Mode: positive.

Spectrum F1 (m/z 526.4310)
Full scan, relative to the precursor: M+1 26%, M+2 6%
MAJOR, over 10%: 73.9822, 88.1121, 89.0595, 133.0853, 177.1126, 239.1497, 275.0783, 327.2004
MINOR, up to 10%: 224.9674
The ion is C27H60NO8+. Likely class: Organooxygen compounds. Observed at 1148 s. Energy setting: 30.
Peaks:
  327.2004 C14H31O8+

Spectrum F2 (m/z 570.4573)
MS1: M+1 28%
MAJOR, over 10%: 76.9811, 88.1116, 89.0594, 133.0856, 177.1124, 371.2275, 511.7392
Ion C29H64NO9+, likely [M+NH4]+ of C29H60O9; structure open. Likely class: Organooxygen compounds. Observed at 1148 s. Energy setting: 30.
Peaks:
  89.0594 C4H9O2+
  133.0856 C6H13O3+
  177.1124 C8H17O4+
  371.2275 C16H35O9+
Ranked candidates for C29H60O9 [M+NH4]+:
  26% CCCCCCCCCCCC(C)OCCOCCOCCOCCOCCOCCOCCOCCO
  14% CCCCCCCCCCCCCOCCOCCOCCOCCOCCOCCOCCOCCO
  4% CCCCCCCCCCC(CC)OCCOCCOCCOCCOCCOCCOCCOCCO (in silico)
  3% CCCCCCC(CCCCCC)OCCOCCOCCOCCOCCOCCOCCOCCO (in silico)
  53% not listed

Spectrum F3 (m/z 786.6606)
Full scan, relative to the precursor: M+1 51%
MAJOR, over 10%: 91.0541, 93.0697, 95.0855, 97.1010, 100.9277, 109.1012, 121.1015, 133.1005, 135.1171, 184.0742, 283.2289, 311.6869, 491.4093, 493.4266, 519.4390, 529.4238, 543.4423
Formula only (level 4): ion C49H88NO6+; adduct uncertain. Observed at 1150 s. Energy setting: 30.
Peaks:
  91.0541 C7H7+
  93.0697 C7H9+
  95.0855 C7H11+
  97.1010 C7H13+
  109.1012 C8H13+
  121.1015 C9H13+
  133.1005 C10H13+
  135.1171 C10H15+
  283.2289 C20H29N+•
  491.4093 C31H55O4+
  493.4266 C34H55NO+•
  519.4390 C33H59O4+
  529.4238 C34H57O4+

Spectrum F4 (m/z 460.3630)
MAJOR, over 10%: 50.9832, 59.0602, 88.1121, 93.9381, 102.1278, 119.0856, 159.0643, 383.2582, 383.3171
The ion is C25H50NO6+. Observed at 1150 s. Energy setting: 30.
Peaks:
  119.0856 C9H11+
  159.0643 C7H11O4+

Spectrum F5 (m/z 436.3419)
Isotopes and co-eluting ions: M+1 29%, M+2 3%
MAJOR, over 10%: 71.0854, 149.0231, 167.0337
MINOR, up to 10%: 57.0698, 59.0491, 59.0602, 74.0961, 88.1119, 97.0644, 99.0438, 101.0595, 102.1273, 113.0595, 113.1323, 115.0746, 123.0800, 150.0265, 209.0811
Ion C26H46NO4+, likely [M+NH4]+ of C26H42O4; structure open. Likely class: Benzene and substituted derivatives. Observed at 1151 s. Energy setting: 30.
Peaks:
  57.0698 C4H9+
  71.0854 C5H11+
  149.0231 C8H5O3+
  167.0337 C8H7O4+

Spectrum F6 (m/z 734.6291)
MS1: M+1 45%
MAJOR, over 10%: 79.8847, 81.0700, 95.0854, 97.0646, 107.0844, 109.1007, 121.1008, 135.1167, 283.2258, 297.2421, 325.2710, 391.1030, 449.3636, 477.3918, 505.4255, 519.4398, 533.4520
Lipid: TG 42:3 (C45H80O6, [M+NH4]+). Observed at 1151 s. Energy setting: 30.
Peaks:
  81.0700 C6H9+
  95.0854 C7H11+
  97.0646 C6H9O+
  107.0844 C8H11+
  109.1007 C8H13+
  121.1008 C9H13+
  135.1167 C10H15+
  283.2258 C17H31O3+
  297.2421 C18H33O3+
  477.3918 C30H53O4+
  505.4255 C32H57O4+
  519.4398 C33H59O4+

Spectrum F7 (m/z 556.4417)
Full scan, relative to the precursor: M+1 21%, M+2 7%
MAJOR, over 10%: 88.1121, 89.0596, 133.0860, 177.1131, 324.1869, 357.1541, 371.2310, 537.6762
The ion is C28H62NO9+. Likely class: Organooxygen compounds. Observed at 1152 s. Energy setting: 30.
Peaks:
  89.0596 C4H9O2+
  133.0860 C6H13O3+

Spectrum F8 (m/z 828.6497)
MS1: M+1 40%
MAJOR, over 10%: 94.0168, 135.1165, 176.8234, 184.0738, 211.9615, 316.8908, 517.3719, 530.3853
Precursor ion composition C47H91NO8P+; no structure assigned. Observed at 1152 s. Energy setting: 30.
Peaks:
  135.1165 C10H15+
  184.0738 C5H15NO4P+

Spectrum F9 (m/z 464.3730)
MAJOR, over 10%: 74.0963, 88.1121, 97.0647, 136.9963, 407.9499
The ion is C28H50NO4+. Observed at 1152 s. Energy setting: 30.
Peaks:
  74.0963 C4H12N+
  88.1121 C5H14N+
  97.0647 C6H9O+

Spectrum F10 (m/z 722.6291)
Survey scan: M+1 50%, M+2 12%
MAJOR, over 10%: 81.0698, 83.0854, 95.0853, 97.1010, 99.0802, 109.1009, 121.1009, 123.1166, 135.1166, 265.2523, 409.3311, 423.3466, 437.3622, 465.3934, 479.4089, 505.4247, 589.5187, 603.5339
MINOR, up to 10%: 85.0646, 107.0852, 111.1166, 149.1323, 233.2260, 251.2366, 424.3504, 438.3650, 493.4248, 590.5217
triacylglycerol; TG 41:2; C44H80O6; [M+NH4]+. Observed at 1152 s. Energy setting: 30.
Peaks:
  81.0698 C6H9+
  83.0854 C6H11+
  85.0646 C5H9O+
  95.0853 C7H11+
  97.1010 C7H13+
  99.0802 C6H11O+
  107.0852 C8H11+
  109.1009 C8H13+
  111.1166 C8H15+
  121.1009 C9H13+
  123.1166 C9H15+
  135.1166 C10H15+
  149.1323 C11H17+
  233.2260 C17H29+
  251.2366 C17H31O+
  265.2523 C18H33O+
  409.3311 C25H45O4+
  423.3466 C26H47O4+
  437.3622 C27H49O4+
  465.3934 C29H53O4+
  479.4089 C30H55O4+
  493.4248 C31H57O4+
  505.4247 C32H57O4+
  589.5187 C38H69O4+
  603.5339 C39H71O4+

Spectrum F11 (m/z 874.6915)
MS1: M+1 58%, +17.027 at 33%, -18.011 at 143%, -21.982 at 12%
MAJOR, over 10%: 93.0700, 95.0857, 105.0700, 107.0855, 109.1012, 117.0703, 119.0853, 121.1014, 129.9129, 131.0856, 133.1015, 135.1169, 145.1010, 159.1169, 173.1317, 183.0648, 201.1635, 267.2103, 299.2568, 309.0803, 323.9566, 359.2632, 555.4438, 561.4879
The ion is C56H92NO6+. Observed at 1153 s. Energy setting: 30.
Peaks:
  93.0700 C7H9+
  95.0857 C7H11+
  105.0700 C8H9+
  107.0855 C8H11+
  109.1012 C8H13+
  117.0703 C9H9+
  119.0853 C9H11+
  121.1014 C9H13+
  131.0856 C10H11+
  133.1015 C10H13+
  135.1169 C10H15+
  145.1010 C11H13+
  159.1169 C12H15+
  173.1317 C13H17+
  183.0648 C9H11O4+
  201.1635 C15H21+
  267.2103 C20H27+
  299.2568 C18H35O3+
  555.4438 C39H57NO+•
  561.4879 C36H65O4+

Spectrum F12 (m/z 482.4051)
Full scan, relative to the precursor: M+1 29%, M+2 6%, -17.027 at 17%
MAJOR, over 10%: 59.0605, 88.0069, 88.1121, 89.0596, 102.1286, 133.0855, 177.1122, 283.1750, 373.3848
Ion C25H56NO7+, likely [M+NH4]+ of C25H52O7; structure open. Likely class: Organooxygen compounds. Observed at 1153 s. Energy setting: 30.
Peaks:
  283.1750 C12H27O7+
Ranked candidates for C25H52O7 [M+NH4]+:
  28% CCCCCCCCCCCCCOCCOCCOCCOCCOCCOCCO
  6% CCCCCCCCCCCC(C)OCCOCCOCCOCCOCCOCCO (in silico)
  66% not listed

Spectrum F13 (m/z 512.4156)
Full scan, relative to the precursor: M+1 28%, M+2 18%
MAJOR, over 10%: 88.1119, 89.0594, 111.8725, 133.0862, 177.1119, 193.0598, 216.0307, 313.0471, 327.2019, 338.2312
The ion is C26H58NO8+. Likely class: Organooxygen compounds. Observed at 1153 s. Energy setting: 30.
Peaks:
  89.0594 C4H9O2+
  133.0862 C6H13O3+
  177.1119 C8H17O4+

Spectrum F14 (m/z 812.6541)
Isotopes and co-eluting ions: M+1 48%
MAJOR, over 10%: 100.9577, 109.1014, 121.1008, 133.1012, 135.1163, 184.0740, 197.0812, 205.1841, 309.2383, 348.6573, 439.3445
Level 4: C47H91NO7P+. Observed at 1154 s. Energy setting: 30.
Peaks:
  109.1014 C8H13+
  121.1008 C9H13+
  133.1012 C10H13+
  135.1163 C10H15+
  197.0812 C10H13O4+
  439.3445 C29H45NO2+•

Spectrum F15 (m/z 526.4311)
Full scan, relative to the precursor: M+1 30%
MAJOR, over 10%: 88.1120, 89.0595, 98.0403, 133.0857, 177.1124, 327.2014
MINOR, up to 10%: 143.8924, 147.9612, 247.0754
The ion is C27H60NO8+. Likely class: Organooxygen compounds. Observed at 1154 s. Energy setting: 30.
Peaks:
  327.2014 C14H31O8+

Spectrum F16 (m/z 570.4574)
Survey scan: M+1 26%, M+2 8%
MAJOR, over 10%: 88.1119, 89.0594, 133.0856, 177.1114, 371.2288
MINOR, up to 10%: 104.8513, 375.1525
Ion C29H64NO9+, likely [M+NH4]+ of C29H60O9; structure open. Likely class: Organooxygen compounds. Observed at 1154 s. Energy setting: 30.
Peaks:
  89.0594 C4H9O2+
  133.0856 C6H13O3+
  177.1114 C8H17O4+
Ranked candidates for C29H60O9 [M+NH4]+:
  26% CCCCCCCCCCCC(C)OCCOCCOCCOCCOCCOCCOCCOCCO
  14% CCCCCCCCCCCCCOCCOCCOCCOCCOCCOCCOCCOCCO
  4% CCCCCCCCCCC(CC)OCCOCCOCCOCCOCCOCCOCCOCCO (in silico)
  3% CCCCCCC(CCCCCC)OCCOCCOCCOCCOCCOCCOCCOCCO (in silico)
  53% not listed

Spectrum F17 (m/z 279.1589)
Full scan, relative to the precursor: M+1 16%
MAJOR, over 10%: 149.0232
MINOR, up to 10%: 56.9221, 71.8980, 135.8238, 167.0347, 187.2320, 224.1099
Ion C16H23O4+, likely [M+H]+ of C16H22O4; structure open. Likely class: Benzene and substituted derivatives. Observed at 1156 s. Energy setting: 30.
Peaks:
  149.0232 C8H5O3+
Ranked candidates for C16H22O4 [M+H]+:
  15% Dibutyl phthalate, CCCCOC(=O)c1ccccc1C(=O)OCCCC
  6% Diisobutyl phthalate, CC(C)COC(=O)c1ccccc1C(=O)OCC(C)C
  3% Octyl hydrogen phthalate, CCCCCCCCOC(=O)c1ccccc1C(=O)O
  76% not listed

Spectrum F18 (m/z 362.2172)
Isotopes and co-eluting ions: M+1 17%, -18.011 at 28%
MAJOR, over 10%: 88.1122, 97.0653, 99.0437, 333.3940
The ion is C17H32NO7+. Observed at 1156 s. Energy setting: 30.
Peaks:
  97.0653 C6H9O+
  99.0437 C5H7O2+

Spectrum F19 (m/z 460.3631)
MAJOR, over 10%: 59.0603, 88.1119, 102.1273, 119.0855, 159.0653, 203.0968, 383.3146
The ion is C25H50NO6+. Observed at 1156 s. Energy setting: 30.
Peaks:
  119.0855 C9H11+
  159.0653 C7H11O4+
  383.3146 C23H43O4+ loss of C2H7NO2

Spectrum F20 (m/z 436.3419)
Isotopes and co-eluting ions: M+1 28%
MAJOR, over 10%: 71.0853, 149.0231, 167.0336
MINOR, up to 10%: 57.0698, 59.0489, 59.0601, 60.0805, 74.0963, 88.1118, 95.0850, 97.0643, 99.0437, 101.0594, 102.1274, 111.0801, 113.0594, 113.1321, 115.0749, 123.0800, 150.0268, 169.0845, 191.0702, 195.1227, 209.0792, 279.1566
Ion C26H46NO4+, likely [M+NH4]+ of C26H42O4; structure open. Likely class: Benzene and substituted derivatives. Observed at 1157 s. Energy setting: 30.
Peaks:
  57.0698 C4H9+
  71.0853 C5H11+
  149.0231 C8H5O3+
  167.0336 C8H7O4+

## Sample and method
MS platform: Thermo Orbitrap ID-X Tribrid
Study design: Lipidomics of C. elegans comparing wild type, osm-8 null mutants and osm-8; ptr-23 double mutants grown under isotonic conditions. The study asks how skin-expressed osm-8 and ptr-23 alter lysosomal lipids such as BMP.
Run type: pooled QC
Method: positive mode lipidomics, C18
Sample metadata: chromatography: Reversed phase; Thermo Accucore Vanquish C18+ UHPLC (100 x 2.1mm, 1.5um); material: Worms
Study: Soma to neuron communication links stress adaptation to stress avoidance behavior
